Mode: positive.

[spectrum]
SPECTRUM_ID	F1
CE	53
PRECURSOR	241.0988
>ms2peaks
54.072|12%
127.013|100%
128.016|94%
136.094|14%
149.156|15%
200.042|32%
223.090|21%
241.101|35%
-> Unassigned. Retention time: 973 s.

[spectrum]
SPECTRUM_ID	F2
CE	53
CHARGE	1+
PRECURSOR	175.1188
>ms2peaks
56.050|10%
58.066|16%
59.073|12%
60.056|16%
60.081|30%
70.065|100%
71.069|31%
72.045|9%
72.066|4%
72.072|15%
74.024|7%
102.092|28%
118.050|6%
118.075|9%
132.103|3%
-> The ion is C6H15N4O2+. Retention time: 992 s.
Peak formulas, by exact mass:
56.050 = C3H6N+
58.066 = C3H8N+
60.081 = C3H10N+
70.065 = C4H8N+
72.045 = C3H6NO+
74.024 = C2H4NO2+
102.092 = C5H12NO+ (CH3N3O lost)
Possible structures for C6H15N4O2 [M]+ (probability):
C[N+](C)(C)C(NC(=N)N)C(=O)O (in silico): 0.10
other: 0.90

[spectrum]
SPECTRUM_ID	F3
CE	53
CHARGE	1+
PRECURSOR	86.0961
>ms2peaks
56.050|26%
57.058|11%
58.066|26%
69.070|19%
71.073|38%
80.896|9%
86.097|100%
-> The ion is C5H12N+. Retention time: 973 s.
Peak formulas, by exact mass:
56.050 = C3H6N+ (C2H6 lost)
58.066 = C3H8N+ (C2H4 lost)
69.070 = C5H9+ (NH3 lost)
86.097 = C5H12N+ precursor

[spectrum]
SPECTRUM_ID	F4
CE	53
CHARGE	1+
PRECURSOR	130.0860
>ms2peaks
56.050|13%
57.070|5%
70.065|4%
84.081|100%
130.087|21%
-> Ion C6H12NO2+, likely [M+H]+ of C6H11NO2; structure open. Likely class: Carboxylic acids and derivatives. Retention time: 982 s.
Peak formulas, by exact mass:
56.050 = C3H6N+ (C3H6O2 lost)
57.070 = C4H9+ (C2H3NO2 lost)
84.081 = C5H10N+ (CH2O2 lost)
130.087 = C6H12NO2+ precursor
Possible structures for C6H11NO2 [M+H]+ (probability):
Pipecolic acid, O=C(O)C1CCCCN1: 0.15
other: 0.85

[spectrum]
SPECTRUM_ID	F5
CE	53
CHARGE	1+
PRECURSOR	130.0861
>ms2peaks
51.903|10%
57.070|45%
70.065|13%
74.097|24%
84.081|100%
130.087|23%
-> The ion is C6H12NO2+. Retention time: 960 s.
Peak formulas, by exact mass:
57.070 = C4H9+ (C2H3NO2 lost)
70.065 = C4H8N+ (C2H4O2 lost)
74.097 = C4H12N+ (C2O2 lost)
84.081 = C5H10N+ (CH2O2 lost)
130.087 = C6H12NO2+ precursor
Possible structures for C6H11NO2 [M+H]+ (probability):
Pipecolic acid, O=C(O)C1CCCCN1: 0.34
other: 0.66

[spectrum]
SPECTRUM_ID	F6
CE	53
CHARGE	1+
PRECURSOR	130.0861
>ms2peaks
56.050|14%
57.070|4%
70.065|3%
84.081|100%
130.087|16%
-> The ion is C6H12NO2+. Likely class: Carboxylic acids and derivatives. Retention time: 1006 s.
Peak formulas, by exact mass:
56.050 = C3H6N+ (C3H6O2 lost)
57.070 = C4H9+ (C2H3NO2 lost)
84.081 = C5H10N+ (CH2O2 lost)
130.087 = C6H12NO2+ precursor

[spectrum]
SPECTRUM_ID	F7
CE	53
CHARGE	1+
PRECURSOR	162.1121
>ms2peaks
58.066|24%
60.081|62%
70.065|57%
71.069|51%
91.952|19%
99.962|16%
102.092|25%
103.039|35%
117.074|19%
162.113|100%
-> The ion is C7H16NO3+. Retention time: 1003 s.
Peak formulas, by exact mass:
58.066 = C3H8N+
60.081 = C3H10N+
70.065 = C4H8N+ (C3H8O3 lost)
102.092 = C5H12NO+ (C2H4O2 lost)
103.039 = C4H7O3+ (C3H9N lost)
162.113 = C7H16NO3+ precursor

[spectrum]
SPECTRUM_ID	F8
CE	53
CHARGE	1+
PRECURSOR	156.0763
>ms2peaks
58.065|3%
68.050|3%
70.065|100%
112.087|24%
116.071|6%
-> The ion is C6H10N3O2+. Retention time: 986 s.
Peak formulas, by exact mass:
70.065 = C4H8N+ (C2H2N2O2 lost)
112.087 = C5H10N3+ (CO2 lost)
116.071 = C5H10NO2+ (CN2 lost)

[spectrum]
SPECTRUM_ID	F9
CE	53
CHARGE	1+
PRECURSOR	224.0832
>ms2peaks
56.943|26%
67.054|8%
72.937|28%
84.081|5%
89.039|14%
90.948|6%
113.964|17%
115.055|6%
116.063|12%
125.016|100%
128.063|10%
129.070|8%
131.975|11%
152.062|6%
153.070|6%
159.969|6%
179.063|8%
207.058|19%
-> The ion is C12H15ClNO+. Likely class: Benzene and substituted derivatives. Retention time: 969 s.
Peak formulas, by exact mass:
67.054 = C5H7+
84.081 = C5H10N+
89.039 = C7H5+
115.055 = C9H7+
116.063 = C9H8+•
125.016 = C7H6Cl+ (C5H9NO lost)
128.063 = C10H8+•
129.070 = C10H9+ (C2H6ClNO lost)
179.063 = C11H12Cl+ (CH3NO lost)
207.058 = C12H12ClO+ (NH3 lost)

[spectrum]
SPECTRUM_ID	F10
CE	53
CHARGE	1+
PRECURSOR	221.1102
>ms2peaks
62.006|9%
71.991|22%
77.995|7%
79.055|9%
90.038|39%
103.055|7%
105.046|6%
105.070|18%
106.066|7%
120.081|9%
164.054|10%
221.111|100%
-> Formula C12H16N2S, ion [M+H]+. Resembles Xylazine (Cc1cccc(C)c1NC1=NCCCS1) but not peak for peak; possibly an isomer. Belongs to Benzenoids > Benzene and substituted derivatives. Retention time: 976 s.
Peak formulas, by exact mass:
62.006 = CH4NS+
71.991 = C2H2NS+
79.055 = C6H7+
90.038 = C3H8NS+
103.055 = C8H7+
105.070 = C8H9+
106.066 = C7H8N+
120.081 = C8H10N+
164.054 = C9H10NS+ (C3H7N lost)
221.111 = C12H17N2S+ precursor

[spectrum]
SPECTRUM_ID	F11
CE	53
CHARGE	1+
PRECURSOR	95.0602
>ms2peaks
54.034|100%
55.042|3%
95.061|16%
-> The ion is C5H7N2+. Retention time: 996 s.
Peak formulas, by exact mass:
54.034 = C3H4N+ (C2H3N lost)
95.061 = C5H7N2+ precursor

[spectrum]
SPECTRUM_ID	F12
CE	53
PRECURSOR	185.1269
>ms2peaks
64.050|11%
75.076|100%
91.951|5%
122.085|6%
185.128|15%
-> No annotation. Retention time: 1006 s.

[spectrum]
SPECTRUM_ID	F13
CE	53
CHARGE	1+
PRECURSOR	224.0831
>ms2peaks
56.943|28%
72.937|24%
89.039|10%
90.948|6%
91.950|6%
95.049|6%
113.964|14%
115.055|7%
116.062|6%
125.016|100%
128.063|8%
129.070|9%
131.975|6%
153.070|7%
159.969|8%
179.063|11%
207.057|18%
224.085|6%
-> The ion is C12H15ClNO+. Likely class: Benzene and substituted derivatives. Retention time: 992 s.
Peak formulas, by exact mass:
89.039 = C7H5+
95.049 = C6H7O+
115.055 = C9H7+
125.016 = C7H6Cl+ (C5H9NO lost)
129.070 = C10H9+ (C2H6ClNO lost)
179.063 = C11H12Cl+ (CH3NO lost)
207.057 = C12H12ClO+ (NH3 lost)
224.085 = C12H15ClNO+ precursor

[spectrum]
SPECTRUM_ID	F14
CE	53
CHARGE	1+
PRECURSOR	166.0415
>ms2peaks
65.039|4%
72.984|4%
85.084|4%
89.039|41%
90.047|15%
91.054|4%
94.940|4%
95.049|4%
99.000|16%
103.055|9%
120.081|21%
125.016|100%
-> The ion is C9H9ClN+. Likely class: Benzene and substituted derivatives. Retention time: 957 s.
Peak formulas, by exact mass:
72.984 = C3H2Cl+ (C6H7N lost)
89.039 = C7H5+ (C2H4ClN lost)
90.047 = C7H6+•
99.000 = C5H4Cl+ (C4H5N lost)
103.055 = C8H7+ (CH2ClN lost)
125.016 = C7H6Cl+ (C2H3N lost)

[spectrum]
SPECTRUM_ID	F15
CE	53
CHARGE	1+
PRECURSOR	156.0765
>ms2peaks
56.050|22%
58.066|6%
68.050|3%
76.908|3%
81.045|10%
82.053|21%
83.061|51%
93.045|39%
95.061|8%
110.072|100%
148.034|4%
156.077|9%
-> Neutral formula C6H9N3O2 ([M+H]+); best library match histidine, SMILES NC(Cc1c[nH]cn1)C(=O)O. Class: Organic acids and derivatives / Carboxylic acids and derivatives. Retention time: 956 s.
Peak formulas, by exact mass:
56.050 = C3H6N+
68.050 = C4H6N+ (C2H4N2O2 lost)
81.045 = C4H5N2+ (*Cc1c[nH]cn1)
83.061 = C4H7N2+ (*Cc1c[nH]cn1)
93.045 = C5H5N2+ (CH5NO2 lost)
95.061 = C5H7N2+ (CH3NO2 lost)
110.072 = C5H8N3+ histidine immonium
156.077 = C6H10N3O2+ precursor

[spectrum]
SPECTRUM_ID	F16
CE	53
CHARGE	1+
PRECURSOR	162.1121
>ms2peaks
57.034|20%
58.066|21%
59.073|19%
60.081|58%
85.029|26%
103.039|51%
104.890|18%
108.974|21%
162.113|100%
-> The ion is C7H16NO3+. Retention time: 957 s.
Peak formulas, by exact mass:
57.034 = C3H5O+
58.066 = C3H8N+
60.081 = C3H10N+
85.029 = C4H5O2+ (C3H11NO lost)
103.039 = C4H7O3+ (C3H9N lost)
162.113 = C7H16NO3+ precursor

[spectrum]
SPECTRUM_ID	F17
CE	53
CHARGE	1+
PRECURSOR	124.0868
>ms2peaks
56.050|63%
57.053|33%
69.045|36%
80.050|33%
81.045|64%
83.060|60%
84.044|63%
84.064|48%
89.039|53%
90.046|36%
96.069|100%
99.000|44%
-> The ion is C6H10N3+. Retention time: 954 s.
Peak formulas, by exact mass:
56.050 = C3H6N+ (C3H4N2 lost)
69.045 = C3H5N2+ (C3H5N lost)
80.050 = C5H6N+ (CH4N2 lost)
81.045 = C4H5N2+ (C2H5N lost)
83.060 = C4H7N2+ (C2H3N lost)

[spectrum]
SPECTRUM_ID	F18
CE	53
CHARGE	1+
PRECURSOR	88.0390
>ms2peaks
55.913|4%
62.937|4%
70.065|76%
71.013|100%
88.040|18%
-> The ion is C3H6NO2+. Retention time: 973 s.
Peak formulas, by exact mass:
71.013 = C3H3O2+ (NH3 lost)
88.040 = C3H6NO2+ precursor

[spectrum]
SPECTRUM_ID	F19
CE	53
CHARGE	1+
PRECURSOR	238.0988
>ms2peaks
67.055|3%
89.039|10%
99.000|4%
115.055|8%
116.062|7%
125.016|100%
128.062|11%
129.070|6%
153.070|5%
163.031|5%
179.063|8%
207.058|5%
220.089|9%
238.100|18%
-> Ketamine, C13H16ClNO, [M+H]+, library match (level 2). SMILES CNC1(c2ccccc2Cl)CCCCC1=O. Class: Benzenoids / Benzene and substituted derivatives. Retention time: 999 s.
Peak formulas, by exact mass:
67.055 = C5H7+
89.039 = C7H5+
99.000 = C5H4Cl+
115.055 = C9H7+
125.016 = C7H6Cl+ chlorobenzyl
128.062 = C10H8+•
129.070 = C10H9+
163.031 = C10H8Cl+ (C3H9NO lost)
238.100 = C13H17ClNO+ precursor

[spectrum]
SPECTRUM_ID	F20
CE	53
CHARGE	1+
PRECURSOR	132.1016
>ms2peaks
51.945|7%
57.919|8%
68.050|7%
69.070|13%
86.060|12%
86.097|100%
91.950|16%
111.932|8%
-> Ion C6H14NO2+, likely [M+H]+ of C6H13NO2; structure open. Likely class: Carboxylic acids and derivatives. Retention time: 1002 s.
Peak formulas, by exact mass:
68.050 = C4H6N+ (C2H8O2 lost)
69.070 = C5H9+ (CH5NO2 lost)
86.060 = C4H8NO+ (C2H6O lost)
86.097 = C5H12N+ (CH2O2 lost)
Possible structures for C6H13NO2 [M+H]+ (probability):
Norleucine, CCCCC(N)C(=O)O: 0.15
Leucine, CC(C)CC(N)C(=O)O: 0.05
Isoleucine, CCC(C)C(N)C(=O)O: 0.04
other: 0.76

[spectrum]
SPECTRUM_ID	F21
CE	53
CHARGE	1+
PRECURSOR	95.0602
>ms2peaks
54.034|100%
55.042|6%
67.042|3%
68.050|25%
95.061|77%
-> The ion is C5H7N2+. Retention time: 972 s.
Peak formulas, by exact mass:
54.034 = C3H4N+ (C2H3N lost)
68.050 = C4H6N+ (HCN lost)
95.061 = C5H7N2+ precursor

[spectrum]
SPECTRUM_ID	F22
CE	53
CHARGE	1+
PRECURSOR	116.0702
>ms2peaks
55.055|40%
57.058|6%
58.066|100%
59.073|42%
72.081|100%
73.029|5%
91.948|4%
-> The ion is C5H10NO2+. Retention time: 992 s.
Peak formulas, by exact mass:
55.055 = C4H7+ (CH3NO2 lost)
58.066 = C3H8N+ (C2H2O2 lost)
72.081 = C4H10N+ (CO2 lost)
73.029 = C3H5O2+ (C2H5N lost)

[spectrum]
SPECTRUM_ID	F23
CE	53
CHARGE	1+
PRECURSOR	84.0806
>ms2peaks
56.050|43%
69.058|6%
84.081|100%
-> The ion is C5H10N+. May be an in-source fragment. Retention time: 999 s.
Peak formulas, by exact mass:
56.050 = C3H6N+ (C2H4 lost)
84.081 = C5H10N+ precursor

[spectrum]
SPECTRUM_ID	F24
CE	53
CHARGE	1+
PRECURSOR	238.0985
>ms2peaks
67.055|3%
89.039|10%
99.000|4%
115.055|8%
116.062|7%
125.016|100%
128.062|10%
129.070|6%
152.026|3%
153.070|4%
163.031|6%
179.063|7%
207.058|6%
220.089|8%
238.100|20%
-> Ketamine, C13H16ClNO, [M+H]+, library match (level 2). SMILES CNC1(c2ccccc2Cl)CCCCC1=O. (Benzene and substituted derivatives). Retention time: 976 s.
Peak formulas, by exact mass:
67.055 = C5H7+
89.039 = C7H5+
99.000 = C5H4Cl+
115.055 = C9H7+
125.016 = C7H6Cl+ chlorobenzyl
128.062 = C10H8+•
129.070 = C10H9+
152.026 = C8H7ClN+ (C5H10O lost)
163.031 = C10H8Cl+ (C3H9NO lost)
238.100 = C13H17ClNO+ precursor

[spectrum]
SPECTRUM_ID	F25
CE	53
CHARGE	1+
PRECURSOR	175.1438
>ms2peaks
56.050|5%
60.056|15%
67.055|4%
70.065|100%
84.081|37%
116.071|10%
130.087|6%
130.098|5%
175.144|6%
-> The ion is C8H19N2O2+. Likely class: Carboxylic acids and derivatives. Retention time: 979 s.
Peak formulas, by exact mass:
56.050 = C3H6N+
70.065 = C4H8N+
84.081 = C5H10N+ (C3H9NO2 lost)
116.071 = C5H10NO2+ (C3H9N lost)
130.087 = C6H12NO2+ (C2H7N lost)
175.144 = C8H19N2O2+ precursor

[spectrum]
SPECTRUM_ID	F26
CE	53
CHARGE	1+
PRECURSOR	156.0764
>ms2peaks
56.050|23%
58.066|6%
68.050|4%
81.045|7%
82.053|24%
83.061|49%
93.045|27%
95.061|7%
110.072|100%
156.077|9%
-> [M+H]+ of histidine (C6H9N3O2); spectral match. NC(Cc1c[nH]cn1)C(=O)O. Belongs to Organic acids and derivatives / Carboxylic acids and derivatives. Retention time: 1002 s.
Peak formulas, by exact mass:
56.050 = C3H6N+
68.050 = C4H6N+ (C2H4N2O2 lost)
81.045 = C4H5N2+ (*Cc1c[nH]cn1)
83.061 = C4H7N2+ (*Cc1c[nH]cn1)
93.045 = C5H5N2+ (CH5NO2 lost)
95.061 = C5H7N2+ (CH3NO2 lost)
110.072 = C5H8N3+ histidine immonium
156.077 = C6H10N3O2+ precursor

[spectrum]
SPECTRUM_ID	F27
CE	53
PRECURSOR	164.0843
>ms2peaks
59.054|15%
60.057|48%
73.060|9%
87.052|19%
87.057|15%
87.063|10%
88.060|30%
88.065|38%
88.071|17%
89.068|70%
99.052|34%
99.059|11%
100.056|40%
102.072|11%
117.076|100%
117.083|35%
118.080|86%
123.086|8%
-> Unknown. Retention time: 966 s.

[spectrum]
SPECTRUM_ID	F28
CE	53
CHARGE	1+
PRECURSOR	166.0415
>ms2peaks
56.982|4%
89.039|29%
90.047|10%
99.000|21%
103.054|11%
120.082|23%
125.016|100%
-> The ion is C9H9ClN+. Likely class: Benzene and substituted derivatives. Retention time: 1003 s.
Peak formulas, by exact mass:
89.039 = C7H5+ (C2H4ClN lost)
90.047 = C7H6+•
99.000 = C5H4Cl+ (C4H5N lost)
103.054 = C8H7+ (CH2ClN lost)
125.016 = C7H6Cl+ (C2H3N lost)

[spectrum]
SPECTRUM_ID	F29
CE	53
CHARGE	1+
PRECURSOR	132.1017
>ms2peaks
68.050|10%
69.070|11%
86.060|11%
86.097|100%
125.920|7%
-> Ion C6H14NO2+, likely [M+H]+ of C6H13NO2; structure open. Likely class: Carboxylic acids and derivatives. Retention time: 979 s.
Peak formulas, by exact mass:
68.050 = C4H6N+ (C2H8O2 lost)
69.070 = C5H9+ (CH5NO2 lost)
86.060 = C4H8NO+ (C2H6O lost)
86.097 = C5H12N+ (CH2O2 lost)
Possible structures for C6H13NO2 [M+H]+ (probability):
Leucine, CC(C)CC(N)C(=O)O: 0.27
other: 0.73

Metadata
Sample origin: Rattus norvegicus
MS platform: Thermo Q Exactive Orbitrap
Run details: dose: 15 mg/kg/day; health: control (group housed); material: serum; time: 3 weeks treatment; treatment: fluoxetine; group: Control
Data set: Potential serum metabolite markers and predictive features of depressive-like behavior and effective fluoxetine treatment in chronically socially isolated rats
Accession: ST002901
